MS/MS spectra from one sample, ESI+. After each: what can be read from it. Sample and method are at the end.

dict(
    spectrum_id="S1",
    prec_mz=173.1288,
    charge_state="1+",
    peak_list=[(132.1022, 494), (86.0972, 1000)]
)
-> The ion is C8H17N2O2+. RT = 7.7 min.
Peak assignments: 86.0972 C5H12N+ (C3H5NO2 lost); 132.1022 C6H14NO2+ (C2H3N lost)

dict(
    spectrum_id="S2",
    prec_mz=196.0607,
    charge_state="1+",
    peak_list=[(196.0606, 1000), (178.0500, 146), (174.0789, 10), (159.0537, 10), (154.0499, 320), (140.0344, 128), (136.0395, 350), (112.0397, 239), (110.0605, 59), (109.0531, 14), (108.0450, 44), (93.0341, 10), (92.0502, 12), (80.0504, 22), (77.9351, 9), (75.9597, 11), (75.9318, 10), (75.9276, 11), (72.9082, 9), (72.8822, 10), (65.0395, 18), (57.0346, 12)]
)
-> Ion C9H10NO4+, likely [M+H]+ of C9H9NO4; structure open. RT = 7.4 min.
Peak assignments: 65.0395 C5H5+; 80.0504 C5H6N+; 108.0450 C6H6NO+ (C3H4O3 lost); 110.0605 C6H8NO+ (C3H2O3 lost); 112.0397 C5H6NO2+ (C4H4O2 lost); 136.0395 C7H6NO2+ (C2H4O2 lost); 140.0344 C6H6NO3+ (C3H4O lost); 154.0499 C7H8NO3+ (C2H2O lost); 178.0500 C9H8NO3+ (H2O lost); 196.0606 C9H10NO4+ (precursor)
Ranked candidates for C9H9NO4 [M+H]+: 3-Acetamido-4-hydroxybenzoic acid, CC(=O)Nc1cc(C(=O)O)ccc1O 0.33; 4-acetamido-3-hydroxybenzoic acid, CC(=O)Nc1ccc(C(=O)O)cc1O 0.04; not listed 0.63

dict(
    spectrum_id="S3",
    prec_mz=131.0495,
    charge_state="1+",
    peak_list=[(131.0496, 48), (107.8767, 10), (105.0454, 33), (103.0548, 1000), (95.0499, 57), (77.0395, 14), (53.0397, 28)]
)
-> The ion is C9H7O+. RT = 7.0 min.
Peak assignments: 103.0548 C8H7+ (CO lost); 131.0496 C9H7O+ (precursor)

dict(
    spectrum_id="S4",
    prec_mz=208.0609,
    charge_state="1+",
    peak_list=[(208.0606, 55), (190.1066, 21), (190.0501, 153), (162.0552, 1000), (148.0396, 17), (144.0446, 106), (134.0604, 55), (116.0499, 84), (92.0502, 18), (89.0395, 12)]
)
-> Ion C10H10NO4+, likely [M+H]+ of C10H9NO4; structure open. Likely class: Indoles and derivatives. RT = 7.8 min.
Peak assignments: 116.0499 C8H6N+ (C2H4O4 lost); 134.0604 C8H8NO+ (C2H2O3 lost); 144.0446 C9H6NO+ (CH2O2 + H2O lost); 162.0552 C9H8NO2+ (CH2O2 lost); 190.0501 C10H8NO3+ (H2O lost); 208.0606 C10H10NO4+ (precursor)
Ranked candidates for C10H9NO4 [M+H]+: 2-(7-hydroxy-2-oxo-1,3-dihydroindol-3-yl)acetic acid, O=C(O)CC1C(=O)Nc2c(O)cccc21 0.14; 2-(6-hydroxy-2-oxo-1,3-dihydroindol-3-yl)acetic acid, O=C(O)CC1C(=O)Nc2cc(O)ccc21 0.05; 2-(5-hydroxy-2-oxo-1,3-dihydroindol-3-yl)acetic acid, O=C(O)CC1C(=O)Nc2ccc(O)cc21 (in silico) 0.03; not listed 0.78

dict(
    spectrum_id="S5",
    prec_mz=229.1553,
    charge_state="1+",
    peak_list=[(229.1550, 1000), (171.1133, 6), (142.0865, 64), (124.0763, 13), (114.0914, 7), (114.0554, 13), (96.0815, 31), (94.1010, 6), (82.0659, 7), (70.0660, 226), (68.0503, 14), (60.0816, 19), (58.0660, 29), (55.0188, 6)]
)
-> The ion is C11H21N2O3+. Likely class: Carboxylic acids and derivatives. RT = 6.8 min.
Peak assignments: 58.0660 C3H8N+; 60.0816 C3H10N+; 68.0503 C4H6N+; 70.0660 C4H8N+; 96.0815 C6H10N+; 114.0554 C5H8NO2+; 124.0763 C7H10NO+; 142.0865 C7H12NO2+ (C4H9NO lost); 229.1550 C11H21N2O3+ (precursor)
Ranked candidates for C11H20N2O3 [M]+: Tmap, CC(C(=O)N1CCCC1C(=O)[O-])[N+](C)(C)C 0.30; not listed 0.70

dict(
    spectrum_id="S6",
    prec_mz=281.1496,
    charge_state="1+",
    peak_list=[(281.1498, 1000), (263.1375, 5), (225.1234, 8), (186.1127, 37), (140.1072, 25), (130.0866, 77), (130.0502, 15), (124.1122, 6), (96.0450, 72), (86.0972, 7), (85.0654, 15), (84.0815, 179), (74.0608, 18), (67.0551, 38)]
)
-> Best ion formula, uncertain: C14H21N2O4+. RT = 6.8 min.
Peak assignments: 67.0551 C5H7+; 74.0608 C3H8NO+; 84.0815 C5H10N+; 85.0654 C5H9O+; 96.0450 C5H6NO+; 130.0502 C5H8NO3+; 130.0866 C6H12NO2+; 140.1072 C8H14NO+; 186.1127 C9H16NO3+ (C5H5NO lost); 225.1234 C11H17N2O3+ (C3H4O lost); 281.1498 C14H21N2O4+ (precursor)

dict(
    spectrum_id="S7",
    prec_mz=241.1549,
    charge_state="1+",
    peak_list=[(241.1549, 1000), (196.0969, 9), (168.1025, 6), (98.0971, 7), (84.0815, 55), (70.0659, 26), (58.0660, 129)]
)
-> The ion is C12H21N2O3+. Likely class: Carboxylic acids and derivatives. RT = 7.0 min.
Peak assignments: 58.0660 C3H8N+; 70.0659 C4H8N+; 84.0815 C5H10N+; 98.0971 C6H12N+; 168.1025 C9H14NO2+ (C3H7NO lost); 196.0969 C10H14NO3+ (C2H7N lost); 241.1549 C12H21N2O3+ (precursor)
Ranked candidates: N,N-dimethyl-prolyl-proline, C[N+]1(C)CCCC1C(=O)N1CCCC1C(=O)O as [M]+ 0.30; CN(C)CCC=CC(=O)N1CCCC1C(=O)O as [M+H]+ (in silico) 0.03; not listed 0.67

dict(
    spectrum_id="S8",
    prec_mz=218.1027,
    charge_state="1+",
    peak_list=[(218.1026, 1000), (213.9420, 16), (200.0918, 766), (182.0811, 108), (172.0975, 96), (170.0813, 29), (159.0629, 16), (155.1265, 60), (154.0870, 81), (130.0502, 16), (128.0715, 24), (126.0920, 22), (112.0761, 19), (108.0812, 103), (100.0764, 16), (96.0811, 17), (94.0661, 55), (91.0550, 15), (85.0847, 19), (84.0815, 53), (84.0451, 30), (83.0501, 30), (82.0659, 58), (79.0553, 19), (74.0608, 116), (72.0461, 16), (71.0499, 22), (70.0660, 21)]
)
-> Ion C9H16NO5+, likely [M+H]+ of C9H15NO5; structure open. RT = 7.3 min.
Peak assignments: 74.0608 C3H8NO+; 82.0659 C5H8N+; 84.0815 C5H10N+; 94.0661 C6H8N+; 108.0812 C7H10N+; 154.0870 C8H12NO2+ (CH2O2 + H2O lost); 172.0975 C8H14NO3+ (CH2O2 lost); 182.0811 C9H12NO3+ (2 H2O lost); 200.0918 C9H14NO4+ (H2O lost); 218.1026 C9H16NO5+ (precursor)

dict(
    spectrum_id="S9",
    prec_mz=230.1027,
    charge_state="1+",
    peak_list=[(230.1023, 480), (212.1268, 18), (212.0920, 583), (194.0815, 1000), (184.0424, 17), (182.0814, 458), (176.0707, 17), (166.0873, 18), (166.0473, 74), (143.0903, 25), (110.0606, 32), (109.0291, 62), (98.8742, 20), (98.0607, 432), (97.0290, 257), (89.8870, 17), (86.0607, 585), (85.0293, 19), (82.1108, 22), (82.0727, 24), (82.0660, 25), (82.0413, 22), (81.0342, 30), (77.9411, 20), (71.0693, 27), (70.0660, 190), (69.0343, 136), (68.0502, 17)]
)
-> The ion is C10H16NO5+. RT = 6.8 min.
Peak assignments: 69.0343 C4H5O+; 70.0660 C4H8N+; 86.0607 C4H8NO+; 97.0290 C5H5O2+; 98.0607 C5H8NO+; 109.0291 C6H5O2+; 182.0814 C9H12NO3+ (CH4O2 lost); 194.0815 C10H12NO3+ (2 H2O lost); 212.0920 C10H14NO4+ (H2O lost); 230.1023 C10H16NO5+ (precursor)
Ranked candidates for C10H17NO6 [M+H-H2O]+: 1-[(2,3,4,5-tetrahydroxyoxan-2-yl)methyl]pyrrolidin-2-one, O=C1CCCN1CC1(O)OCC(O)C(O)C1O 0.15; O=C1CCCN1CC1(O)OC(CO)C(O)C1O (in silico) 0.08; not listed 0.77

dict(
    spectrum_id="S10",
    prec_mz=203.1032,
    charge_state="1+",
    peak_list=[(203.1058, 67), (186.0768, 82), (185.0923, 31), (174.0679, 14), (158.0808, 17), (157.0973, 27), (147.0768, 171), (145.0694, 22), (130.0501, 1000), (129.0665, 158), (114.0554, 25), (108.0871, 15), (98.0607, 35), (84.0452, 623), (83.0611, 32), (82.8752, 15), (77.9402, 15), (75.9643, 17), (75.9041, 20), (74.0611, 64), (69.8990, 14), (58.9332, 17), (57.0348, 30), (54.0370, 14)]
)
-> The ion is C8H15N2O4+. RT = 6.6 min.
Peak assignments: 74.0611 C3H8NO+; 84.0452 C4H6NO+; 129.0665 C5H9N2O2+ (C3H6O2 lost); 130.0501 C5H8NO3+ (C3H7NO lost); 147.0768 C5H11N2O3+ (C3H4O lost); 186.0768 C8H12NO4+ (NH3 lost)

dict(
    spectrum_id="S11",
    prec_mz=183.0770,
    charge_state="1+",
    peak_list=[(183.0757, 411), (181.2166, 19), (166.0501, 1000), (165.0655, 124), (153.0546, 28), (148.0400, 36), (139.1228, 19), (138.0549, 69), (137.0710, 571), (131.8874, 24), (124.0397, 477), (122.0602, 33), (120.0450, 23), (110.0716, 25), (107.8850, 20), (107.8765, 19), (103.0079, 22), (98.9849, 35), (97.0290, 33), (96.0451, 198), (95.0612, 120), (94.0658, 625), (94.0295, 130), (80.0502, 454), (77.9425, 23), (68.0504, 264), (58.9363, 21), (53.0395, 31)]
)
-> Ion C8H11N2O3+, likely [M+H]+ of C8H10N2O3; structure open. RT = 6.8 min.
Peak assignments: 68.0504 C4H6N+; 80.0502 C5H6N+; 94.0295 C5H4NO+ (C3H7NO2 lost); 94.0658 C6H8N+ (C2H3NO3 lost); 95.0612 C5H7N2+ (C3H4O3 lost); 96.0451 C5H6NO+ (C3H5NO2 lost); 124.0397 C6H6NO2+ (C2H5NO lost); 137.0710 C7H9N2O+ (CH2O2 lost); 138.0549 C7H8NO2+ (CH3NO lost); 165.0655 C8H9N2O2+ (H2O lost); 166.0501 C8H8NO3+ (NH3 lost); 183.0757 C8H11N2O3+ (precursor)

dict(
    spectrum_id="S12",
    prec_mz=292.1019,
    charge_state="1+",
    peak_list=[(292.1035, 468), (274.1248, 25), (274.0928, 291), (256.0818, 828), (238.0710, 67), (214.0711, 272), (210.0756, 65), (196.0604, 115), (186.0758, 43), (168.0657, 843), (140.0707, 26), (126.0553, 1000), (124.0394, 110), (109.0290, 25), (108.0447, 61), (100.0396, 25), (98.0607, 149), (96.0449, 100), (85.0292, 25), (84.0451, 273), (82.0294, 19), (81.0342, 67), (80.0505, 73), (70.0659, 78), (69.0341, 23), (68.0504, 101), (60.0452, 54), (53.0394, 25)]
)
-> The ion is C11H18NO8+. RT = 6.9 min.
Peak assignments: 60.0452 C2H6NO+; 68.0504 C4H6N+; 70.0659 C4H8N+; 80.0505 C5H6N+; 81.0342 C5H5O+; 84.0451 C4H6NO+; 96.0449 C5H6NO+; 98.0607 C5H8NO+; 108.0447 C6H6NO+; 124.0394 C6H6NO2+; 126.0553 C6H8NO2+; 168.0657 C8H10NO3+; 186.0758 C8H12NO4+; 196.0604 C9H10NO4+ (C2H8O4 lost); 210.0756 C10H12NO4+ (CH6O4 lost); 214.0711 C9H12NO5+ (C2H6O3 lost); 238.0710 C11H12NO5+ (3 H2O lost); 256.0818 C11H14NO6+ (2 H2O lost); 274.0928 C11H16NO7+ (H2O lost); 292.1035 C11H18NO8+ (precursor)

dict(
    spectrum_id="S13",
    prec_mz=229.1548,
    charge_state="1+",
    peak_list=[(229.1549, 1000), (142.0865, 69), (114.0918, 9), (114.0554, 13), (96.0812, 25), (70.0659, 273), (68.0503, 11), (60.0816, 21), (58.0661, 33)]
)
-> The ion is C11H21N2O3+. Likely class: Carboxylic acids and derivatives. RT = 7.1 min.
Peak assignments: 58.0661 C3H8N+; 60.0816 C3H10N+; 70.0659 C4H8N+; 96.0812 C6H10N+; 114.0554 C5H8NO2+; 142.0865 C7H12NO2+ (C4H9NO lost); 229.1549 C11H21N2O3+ (precursor)
Ranked candidates for C11H20N2O3 [M]+: Tmap, CC(C(=O)N1CCCC1C(=O)[O-])[N+](C)(C)C 0.30; not listed 0.70

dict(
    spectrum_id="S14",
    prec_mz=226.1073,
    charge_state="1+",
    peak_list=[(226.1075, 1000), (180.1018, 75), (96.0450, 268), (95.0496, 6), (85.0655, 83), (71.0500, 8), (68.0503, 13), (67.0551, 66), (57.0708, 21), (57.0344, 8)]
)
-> The ion is C11H16NO4+. RT = 7.7 min.
Peak assignments: 57.0708 C4H9+; 67.0551 C5H7+; 68.0503 C4H6N+; 85.0655 C5H9O+; 96.0450 C5H6NO+; 180.1018 C10H14NO2+ (CH2O2 lost); 226.1075 C11H16NO4+ (precursor)
Ranked candidates for C11H15NO4 [M+H]+: O=C(O)C1CCCN1Cc1ccc(CO)o1 0.11; not listed 0.89

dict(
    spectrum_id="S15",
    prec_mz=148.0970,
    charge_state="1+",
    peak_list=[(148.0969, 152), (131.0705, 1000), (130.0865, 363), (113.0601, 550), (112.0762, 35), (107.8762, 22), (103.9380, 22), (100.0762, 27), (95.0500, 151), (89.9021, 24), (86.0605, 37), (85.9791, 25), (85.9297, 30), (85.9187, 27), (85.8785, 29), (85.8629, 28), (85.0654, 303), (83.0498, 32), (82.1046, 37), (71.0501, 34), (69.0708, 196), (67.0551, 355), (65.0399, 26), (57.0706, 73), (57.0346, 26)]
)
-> The ion is C6H14NO3+. RT = 6.6 min.
Peak assignments: 57.0706 C4H9+ (C2H5NO3 lost); 67.0551 C5H7+ (CH7NO3 lost); 69.0708 C5H9+ (CH5NO3 lost); 85.0654 C5H9O+ (CH5NO2 lost); 95.0500 C6H7O+ (2 H2O + NH3 lost); 113.0601 C6H9O2+ (H2O + NH3 lost); 131.0705 C6H11O3+ (NH3 lost); 148.0969 C6H14NO3+ (precursor)

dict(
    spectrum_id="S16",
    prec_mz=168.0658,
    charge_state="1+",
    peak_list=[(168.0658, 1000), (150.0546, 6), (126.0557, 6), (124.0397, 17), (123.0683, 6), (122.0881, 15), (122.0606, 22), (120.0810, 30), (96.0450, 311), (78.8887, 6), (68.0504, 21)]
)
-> The ion is C8H10NO3+. RT = 7.5 min.
Peak assignments: 68.0504 C4H6N+; 96.0450 C5H6NO+ (C3H4O2 lost); 122.0606 C7H8NO+ (CH2O2 lost); 124.0397 C6H6NO2+ (C2H4O lost); 168.0658 C8H10NO3+ (precursor)
Ranked candidates: 3-(3-hydroxypyridin-1-ium-1-yl)propanoate, O=C(O)CC[n+]1cccc(O)c1 as [M]+ 0.09; 3-(2-formylpyrrol-1-yl)propanoic acid, O=Cc1cccn1CCC(=O)O as [M+H]+ 0.03; not listed 0.88

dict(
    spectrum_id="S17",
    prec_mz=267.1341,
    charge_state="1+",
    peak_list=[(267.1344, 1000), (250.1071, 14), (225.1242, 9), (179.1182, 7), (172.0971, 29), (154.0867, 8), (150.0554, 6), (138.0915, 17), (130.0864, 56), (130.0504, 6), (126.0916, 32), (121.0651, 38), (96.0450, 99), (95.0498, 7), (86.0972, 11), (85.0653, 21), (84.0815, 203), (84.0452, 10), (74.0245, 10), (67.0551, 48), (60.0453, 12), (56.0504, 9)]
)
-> Ion C13H19N2O4+, likely [M+H]+ of C13H18N2O4; structure open. RT = 7.7 min.
Peak assignments: 56.0504 C3H6N+; 60.0453 C2H6NO+; 67.0551 C5H7+; 74.0245 C2H4NO2+; 84.0452 C4H6NO+; 84.0815 C5H10N+; 85.0653 C5H9O+; 86.0972 C5H12N+; 96.0450 C5H6NO+; 121.0651 C8H9O+; 126.0916 C7H12NO+; 130.0864 C6H12NO2+; 138.0915 C8H12NO+; 154.0867 C8H12NO2+; 172.0971 C8H14NO3+ (C5H5NO lost); 225.1242 C11H17N2O3+ (C2H2O lost); 250.1071 C13H16NO4+ (NH3 lost); 267.1344 C13H19N2O4+ (precursor)
Ranked candidates for C13H18N2O4 [M+H]+: CC(=O)NC(CCCCn1ccc(=O)cc1)C(=O)O (in silico) 0.12; CC(=O)NC(CCCC[n+]1cccc(O)c1)C(=O)[O-] (in silico) 0.03; not listed 0.85

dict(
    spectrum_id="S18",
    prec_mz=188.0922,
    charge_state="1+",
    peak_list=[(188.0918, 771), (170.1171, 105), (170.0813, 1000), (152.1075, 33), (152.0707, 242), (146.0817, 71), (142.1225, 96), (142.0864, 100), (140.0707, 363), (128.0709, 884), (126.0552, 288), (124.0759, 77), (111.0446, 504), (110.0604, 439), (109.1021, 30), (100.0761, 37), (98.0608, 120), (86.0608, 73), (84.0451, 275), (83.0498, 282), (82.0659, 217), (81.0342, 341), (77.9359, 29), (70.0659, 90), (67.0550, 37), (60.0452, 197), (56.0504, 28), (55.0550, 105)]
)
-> The ion is C8H14NO4+. Likely class: Organooxygen compounds. RT = 6.8 min.
Peak assignments: 55.0550 C4H7+; 60.0452 C2H6NO+; 70.0659 C4H8N+; 81.0342 C5H5O+; 82.0659 C5H8N+; 83.0498 C5H7O+; 84.0451 C4H6NO+; 86.0608 C4H8NO+; 98.0608 C5H8NO+ (C3H6O3 lost); 110.0604 C6H8NO+ (C2H6O3 lost); 111.0446 C6H7O2+ (C2H7NO2 lost); 124.0759 C7H10NO+ (CH2O2 + H2O lost); 126.0552 C6H8NO2+ (C2H6O2 lost); 128.0709 C6H10NO2+ (C2H4O2 lost); 140.0707 C7H10NO2+ (CH4O2 lost); 142.0864 C7H12NO2+ (CH2O2 lost); 146.0817 C6H12NO3+ (C2H2O lost); 152.0707 C8H10NO2+ (2 H2O lost); 170.0813 C8H12NO3+ (H2O lost); 188.0918 C8H14NO4+ (precursor)

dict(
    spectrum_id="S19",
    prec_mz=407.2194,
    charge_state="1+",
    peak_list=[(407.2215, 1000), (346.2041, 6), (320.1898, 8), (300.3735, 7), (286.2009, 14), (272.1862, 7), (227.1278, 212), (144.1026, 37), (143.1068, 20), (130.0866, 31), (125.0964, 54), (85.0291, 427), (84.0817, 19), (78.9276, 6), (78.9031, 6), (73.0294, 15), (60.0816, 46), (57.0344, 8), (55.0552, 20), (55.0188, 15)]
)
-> Ion C18H35N2O6S+, likely [M+H]+ of C18H34N2O6S; structure open. RT = 7.1 min.
Peak assignments: 55.0552 C4H7+; 60.0816 C3H10N+; 84.0817 C5H10N+; 85.0291 C4H5O2+; 125.0964 C8H13O+; 130.0866 C6H12NO2+; 143.1068 C8H15O2+; 144.1026 C7H14NO2+; 227.1278 C12H19O4+; 407.2215 C18H35N2O6S+ (precursor)
Ranked candidates for C18H34N2O6S [M+H]+: CCCCCC(CC(=O)OC(CC(=O)[O-])C[N+](C)(C)C)SCC(N)C(=O)O (in silico) 0.19; not listed 0.81

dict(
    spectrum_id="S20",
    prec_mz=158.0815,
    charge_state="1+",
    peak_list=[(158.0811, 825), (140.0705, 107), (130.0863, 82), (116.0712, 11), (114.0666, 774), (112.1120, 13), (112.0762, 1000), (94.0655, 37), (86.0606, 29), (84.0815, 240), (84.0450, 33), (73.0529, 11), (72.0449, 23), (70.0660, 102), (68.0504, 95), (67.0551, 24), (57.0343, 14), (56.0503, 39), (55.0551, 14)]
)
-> The ion is C7H12NO3+. RT = 6.9 min.
Peak assignments: 68.0504 C4H6N+ (C3H6O3 lost); 70.0660 C4H8N+ (C3H4O3 lost); 84.0815 C5H10N+ (C2H2O3 lost); 112.0762 C6H10NO+ (CH2O2 lost); 130.0863 C6H12NO2+ (CO lost); 140.0705 C7H10NO2+ (H2O lost); 158.0811 C7H12NO3+ (precursor)

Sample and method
Source: Homo sapiens
MS platform: Thermo Q Exactive HF hybrid Orbitrap
Study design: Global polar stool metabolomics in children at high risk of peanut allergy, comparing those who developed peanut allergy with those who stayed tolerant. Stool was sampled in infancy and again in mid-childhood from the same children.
Sample metadata: material: feces; time: infancy; clinical group: peanut allergic; chromatography: HILIC; SeQuant ZIC-pHILIC (150 x 2.1 mm,5um); allergic infant: Allergic infant
Study: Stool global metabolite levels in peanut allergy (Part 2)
